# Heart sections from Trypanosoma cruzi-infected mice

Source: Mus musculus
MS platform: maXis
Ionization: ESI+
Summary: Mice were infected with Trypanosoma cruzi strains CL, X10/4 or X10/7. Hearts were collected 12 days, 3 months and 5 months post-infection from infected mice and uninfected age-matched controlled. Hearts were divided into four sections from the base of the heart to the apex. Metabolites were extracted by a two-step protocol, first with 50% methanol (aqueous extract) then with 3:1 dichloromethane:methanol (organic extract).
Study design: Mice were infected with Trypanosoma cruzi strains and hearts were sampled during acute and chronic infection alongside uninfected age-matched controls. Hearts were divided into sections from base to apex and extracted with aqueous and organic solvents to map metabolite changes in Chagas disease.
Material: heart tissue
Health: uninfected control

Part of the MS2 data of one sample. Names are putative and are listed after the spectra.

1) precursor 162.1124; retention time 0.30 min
{"peak_mz": [162.1126,103.0388,102.0910,85.0280], "y": [100,36,26,28], "ann": ["C7H16NO3+ (precursor)","C4H7O3+","C5H12NO+","C4H5O2+"]}
2) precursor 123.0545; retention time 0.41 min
{"peak_mz": [123.0545,106.0265,96.0435,80.0489,78.0328], "y": [100,3,22,92,11], "ann": ["C6H7N2O+ (precursor)","","C5H6NO+","C5H6N+","C5H4N+"]}
3) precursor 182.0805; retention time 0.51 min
{"peak_mz": [182.0824,175.9854,165.0524,147.0452,139.0833,138.0403,136.0750,130.0818,129.1025,123.0436,120.0555,119.0472,118.0665,109.0639,107.0484,106.9627,106.0479,105.0438,103.0525,98.9831,96.9744,95.0491,91.0538,90.8731,84.0807,77.0361], "y": [10,5,18,20,4,3,71,4,4,47,5,55,6,9,13,3,4,18,3,4,3,35,100,3,32,7], "ann": ["","","C9H9O3+","","","","C8H10NO+ tyrosine immonium","","","C7H7O2+","","C8H7O+","","C7H9O+ from *Cc1ccc(O)cc1","C7H7O+ hydroxybenzyl","","","","C8H7+","","","C6H7O+ from *c1ccc(O)cc1","C7H7+ benzyl/tropylium","","",""]}
4) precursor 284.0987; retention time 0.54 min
{"peak_mz": [268.8902,267.8866,216.0164,213.9337,184.0087,170.9081,169.9307,164.9844,153.0417,152.9030,152.0555,137.0498,136.0632,135.0291,128.0428,126.0377,125.0730,119.0475,118.9196,116.0677,110.0335,107.0508,95.0591,94.0410,91.0553,86.0943,85.0267,83.0820], "y": [7,9,5,4,5,7,4,4,33,3,100,6,3,61,7,3,5,4,5,4,14,4,4,5,7,4,5,3], "ann": ["","","","","","","","","","","C5H6N5O+","","","","","","","","","","C4H4N3O+","","C5H7N2+","","","","",""]}
5) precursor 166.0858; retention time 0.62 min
{"peak_mz": [166.0872,120.0805,120.0573,107.0492,105.0423,104.0583,103.0531,95.0496,93.0693,91.0535,84.9590,79.0532], "y": [4,100,4,4,9,6,32,4,8,10,13,4], "ann": ["C9H12NO2+ (precursor)","C8H10N+ phenylalanine immonium","","C7H7O+","","","C8H7+","C6H7O+","C7H9+ from *Cc1ccccc1","C7H7+ benzyl/tropylium","","C6H7+ from *c1ccccc1"]}
6) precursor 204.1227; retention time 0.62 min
{"peak_mz": [204.1249,157.0749,145.9380,141.9726,138.9646,136.9523,134.9147,130.0657,129.0787,128.9822,125.9631,123.0138,118.9436,112.1132,105.0658,102.9667,90.9460,86.0293,85.0276,84.0754], "y": [8,12,7,11,7,11,10,16,10,7,10,8,12,14,9,9,7,4,100,11], "ann": ["","","","","","","","","","","","","","","","","","","C4H5O2+",""]}
7) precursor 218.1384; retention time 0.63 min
{"peak_mz": [218.1373,200.1033,190.9566,185.0504,181.1261,172.9541,165.0070,159.0665,151.9947,119.0826,118.9195,110.9756,98.9739,91.0532,90.9830,86.9539,85.0272], "y": [25,7,11,12,9,6,7,11,9,10,10,8,7,8,5,5,100], "ann": ["C10H20NO4+ (precursor)","","","","","","","","","","","","","C7H7+","","","C4H5O2+"]}
8) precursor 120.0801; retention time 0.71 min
{"peak_mz": [120.0797,118.0616,105.0441,103.0536,96.9920,96.0495,95.0481,93.0683,92.0230,91.0540,84.9595,77.0370], "y": [61,4,17,100,3,5,8,13,3,23,4,6], "ann": ["C8H10N+ (precursor)","","","C8H7+","","","","C7H9+","","C7H7+","","C6H5+"]}
9) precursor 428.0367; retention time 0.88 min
{"peak_mz": [425.2829,357.1989,335.1621,324.0840,279.0198,272.8891,264.8744,255.8920,253.9666,250.9221,215.0081,212.0082,207.0318,205.0815,201.9920,176.0097,174.9858,174.0802,161.0437,149.0659,136.0612,133.0421,98.9840,97.0280,94.0415,86.0954,80.0482], "y": [9,4,5,5,6,7,6,6,5,6,5,4,5,5,5,5,4,8,7,9,100,7,5,18,6,6,5], "ann": ["","","","","","","","","","","","","","C7H13N2O5+","","","","","","","C5H6N5+","","","C5H5O2+","","C5H12N+","C5H6N+"]}
10) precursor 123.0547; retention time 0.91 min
{"peak_mz": [123.0556,106.0234,96.0450,80.0488,78.0330], "y": [100,4,14,98,17], "ann": ["C6H7N2O+ (precursor)","","C5H6NO+","C5H6N+","C5H4N+"]}
11) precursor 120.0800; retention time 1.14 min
{"peak_mz": [120.0805,105.0440,104.0555,103.0536,95.0490,93.0688,91.0538,77.0377], "y": [69,20,4,100,8,8,17,6], "ann": ["C8H10N+ (precursor)","","","C8H7+","","C7H9+","C7H7+","C6H5+"]}
12) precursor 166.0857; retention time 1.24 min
{"peak_mz": [121.0830,120.0808,103.0532,93.0699,91.0528,84.9597], "y": [6,100,29,7,4,10], "ann": ["","C8H10N+ phenylalanine immonium","C8H7+","C7H9+ from *Cc1ccccc1","C7H7+ benzyl/tropylium",""]}
13) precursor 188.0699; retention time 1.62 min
{"peak_mz": [168.9789,156.0667,154.9607,146.0589,144.0769,143.0723,142.0657,140.0545,136.9544,128.0497,119.0696,118.9405,118.0646,117.0690,116.0626,115.0529,112.1134,107.9495,97.9712,96.0824,95.9500,95.0736,91.9504,91.0549,90.9479,88.9883,84.9589,84.0776], "y": [7,8,7,48,14,37,21,7,36,7,17,21,100,8,12,23,9,11,8,7,18,7,8,15,17,8,21,19], "ann": ["","","","C9H8NO+","","","C10H8N+","","","C9H6N+","","","C8H8N+","C9H9+","","C9H7+","","","","","","","","C7H7+","","","",""]}
14) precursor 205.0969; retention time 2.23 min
{"peak_mz": [188.0702,170.0597,160.0988,160.0757,159.0903,155.0558,147.0648,146.0602,145.0890,144.0796,143.0719,142.0645,132.0807,130.0654,119.0672,118.0651,117.0664,116.0558,115.0532,91.0532,84.0805], "y": [38,14,4,5,10,3,5,65,4,30,31,9,27,12,7,100,12,3,20,6,3], "ann": ["C11H10NO2+","C11H8NO+","","","C10H11N2+ tryptophan immonium","","","C9H8NO+","","C10H10N+","","C10H8N+","C9H10N+ from *Cc1c[nH]c2ccccc12","C9H8N+ indolylmethyl (quinolinium)","","C8H8N+ from *c1c[nH]c2ccccc12","C4H9N2O2+","","C9H7+","C7H7+",""]}
15) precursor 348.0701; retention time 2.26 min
{"peak_mz": [275.1109,269.0955,247.1330,227.0918,211.0939,202.1208,192.0479,189.0750,187.1187,172.1223,169.0685,150.0568,137.0562,136.0613,135.0551,131.0847,129.1024,127.0858,119.0353,114.0390,112.0832,97.0280,88.0394,86.0967,85.0275,84.0796,84.0417,79.0561], "y": [4,6,4,4,4,4,5,4,5,4,4,6,7,100,4,4,7,4,5,6,8,5,6,21,7,39,5,6], "ann": ["","","","","","","","","C7H15N4O2+","","","","C3H9N2O4+","","","","C6H13N2O+","C6H11N2O+","","","","C5H5O2+","C3H6NO2+","C5H12N+","C4H5O2+","C5H10N+","",""]}
16) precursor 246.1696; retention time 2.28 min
{"peak_mz": [246.1673,214.1007,213.0014,200.0725,193.0891,187.0762,184.0715,175.0742,165.0761,151.0435,137.0703,136.0777,134.0471,130.0450,129.1022,127.0193,120.0788,111.0883,109.0613,108.0658,92.0464,87.0986,86.0954,85.0284,84.0796,84.0455,81.0692,81.0431], "y": [20,4,5,4,4,4,4,9,4,4,5,4,16,4,4,5,5,3,4,21,7,6,24,100,30,5,6,3], "ann": ["C12H24NO4+ (precursor)","","","","","","","","","","","","","","","","C8H10N+","","","C3H10NO3+","","","C5H12N+","C4H5O2+","C5H10N+","","C6H9+",""]}
17) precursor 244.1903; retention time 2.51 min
{"peak_mz": [227.1770,226.1799,208.1708,198.1812,198.0686,193.0699,190.1486,181.1623,180.1748,171.0184,163.1469,128.1059,121.1004,111.1176,111.0406,110.0721,108.0812,107.0878,105.0691,99.0709,96.0835,95.0841,93.0680,92.0564,85.0505,83.0860,81.0689,79.0527], "y": [12,100,8,8,9,6,5,12,16,6,23,8,13,8,5,7,9,8,8,5,7,31,17,9,6,36,34,23], "ann": ["","C13H24NO2+","","","","","","","C12H22N+","","C12H19+","C7H14NO+","C9H13+","C8H15+","","","C7H10N+","","C8H9+","","","C7H11+","C7H9+","","","C6H11+","C6H9+","C6H7+"]}
18) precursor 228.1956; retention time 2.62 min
{"peak_mz": [228.1933,212.1066,211.1714,194.1618,175.1493,167.1076,165.1642,149.0106,133.1060,119.0834,109.1043,107.0850,105.0684,105.0427,97.0634,96.0944,95.0839,93.0687,92.9487,92.0573,91.0543,84.0837,83.0812,83.0502,82.0719,81.0687,79.0555,79.0209], "y": [15,7,10,8,18,11,16,7,10,10,14,9,13,14,29,16,100,23,9,14,35,9,9,8,8,85,38,10], "ann": ["C13H26NO2+ (precursor)","","","","","","C12H21+","","","","","C8H11+","C8H9+","","C6H9O+","","C7H11+","C7H9+","","","C7H7+","","","","","C6H9+","",""]}
19) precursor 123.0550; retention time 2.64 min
{"peak_mz": [123.0550,116.9471,107.0722,107.0482,107.0274,105.0421,97.0519,96.0446,95.0848,95.0485,81.0443,80.0487,79.0545,78.0334], "y": [87,4,4,3,5,6,4,21,5,5,4,100,4,24], "ann": ["C6H7N2O+ (precursor)","","","","","","","C5H6NO+","","","C4H5N2+","C5H6N+","","C5H4N+"]}
20) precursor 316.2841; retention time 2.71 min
{"peak_mz": [298.2777,280.2617,263.2353,246.2250,218.1881,165.1646,149.1331,137.0946,135.1200,133.1003,121.1010,120.0770,119.0881,109.0998,107.0839,105.0675,99.0794,97.0998,97.0671,96.0887,95.0853,93.0699,91.0532,85.1023,84.0799,83.0839,81.0689,79.0536], "y": [17,12,15,7,10,8,12,8,8,17,18,8,13,19,23,23,7,11,8,12,76,29,15,7,19,45,100,10], "ann": ["","C18H34NO+","C18H31O+","","C15H24N+","","","C9H13O+","","C10H13+","C9H13+","","","C8H13+","C8H11+","","C6H11O+","C7H13+","","","C7H11+","C7H9+","C7H7+","","C5H10N+","C6H11+","C6H9+","C6H7+"]}

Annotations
1 (162.1124): Composition C7H16NO3+; not identified further.
2 (123.0545): Composition C6H7N2O+; not identified further. Class: Pyridines and derivatives.
3 (182.0805): [M+H]+ of Tyrosine (C9H11NO3); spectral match. NC(Cc1ccc(O)cc1)C(=O)O
4 (284.0987): C10H14N5O5+; most likely C10H13N5O5 as [M+H]+. No structure assigned. Class: Purine nucleosides.
Possible structures for C10H13N5O5 [M+H]+ (probability): 0.40 Guanosine, Nc1nc2c(ncn2C2OC(CO)C(O)C2O)c(=O)[nH]1; 0.60 something else
5 (166.0858): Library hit: Phenylalanine; C9H11NO2; [M+H]+; C(c1ccccc1)C(N)C(=O)O. Class: Organic acids and derivatives > Carboxylic acids and derivatives.
6 (204.1227): Composition C9H18NO4+; not identified further.
7 (218.1384): Composition C10H20NO4+; not identified further.
8 (120.0801): Composition C8H10N+; not identified further.
9 (428.0367): [M+H]+ of C10H15N5O10P2: Adenosine 3',5'-diphosphate, Nc1ncnc2c1ncn2C1OC(COP(=O)(O)O)C(OP(=O)(O)O)C1O, or an isomer much like it.
Possible structures for C10H15N5O10P2 [M+H]+ (probability): 0.48 Adenosine 3',5'-diphosphate, Nc1ncnc2c1ncn2C1OC(COP(=O)(O)O)C(OP(=O)(O)O)C1O; 0.12 Adenosine 5'-diphosphate, Nc1ncnc2c1ncn2C1OC(COP(=O)(O)OP(=O)(O)O)C(O)C1O; 0.10 adenosine-2'-5'-diphosphate, Nc1ncnc2c1ncn2C1OC(COP(=O)(O)O)C(O)C1OP(=O)(O)O; 0.30 something else
10 (123.0547): [M+H]+ of C6H6N2O: Nicotinamide, NC(=O)c1cccnc1. Class: Pyridines and derivatives.
Possible structures for C6H6N2O [M+H]+ (probability): 0.91 Nicotinamide, NC(=O)c1cccnc1; 0.09 something else
11 (120.0800): Composition C8H10N+; not identified further.
12 (166.0857): C9H11NO2, seen as [M+H]+. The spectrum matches Phenylalanine, NC(Cc1ccccc1)C(=O)O (MSI level 2). No standard was run, so an isomer is possible. Compound class: Carboxylic acids and derivatives.
13 (188.0699): Composition C11H10NO2+; not identified further.
14 (205.0969): Level 2: Tryptophan | C11H12N2O2 | [M+H]+ | NC(Cc1c[nH]c2ccccc12)C(=O)O
15 (348.0701): [M+H]+ of C10H14N5O7P: adenosine 5'-monophosphate, Nc1ncnc2c1ncn2C1OC(COP(=O)(O)O)C(O)C1O, or an isomer much like it.
Possible structures for C10H14N5O7P [M+H]+ (probability): 0.30 2'-Adenylic acid, Nc1ncnc2c1ncn2C1OC(CO)C(O)C1OP(=O)(O)O; 0.21 3'-AMP, Nc1ncnc2c1ncn2C1OC(CO)C(OP(=O)(O)O)C1O; 0.10 adenosine 5'-monophosphate, Nc1ncnc2c1ncn2C1OC(COP(=O)(O)O)C(O)C1O; 0.05 Nc1ncnc2c1ncn2C1(O)OCC(OCP(=O)(O)O)C1O; 0.03 Nc1ncnc2c1ncn2C1OC(C(O)P(=O)(O)O)C(O)C1O; 0.31 something else
16 (246.1696): Composition C12H24NO4+; not identified further.
17 (244.1903): C13H26NO3+; most likely C13H25NO3 as [M+H]+. No structure assigned.
Possible structures for C13H25NO3 [M+H]+ (probability): 0.10 13-amino-13-oxotridecanoic acid, NC(=O)CCCCCCCCCCCC(=O)O (in silico); 0.05 12-formamidododecanoic acid, O=CNCCCCCCCCCCCC(=O)O; 0.04 N-Undecanoylglycine, CCCCCCCCCCC(=O)NCC(=O)O; 0.81 something else
18 (228.1956): Composition C13H26NO2+; not identified further.
19 (123.0550): Composition C6H7N2O+; not identified further.
20 (316.2841): Composition C18H38NO3+; not identified further.
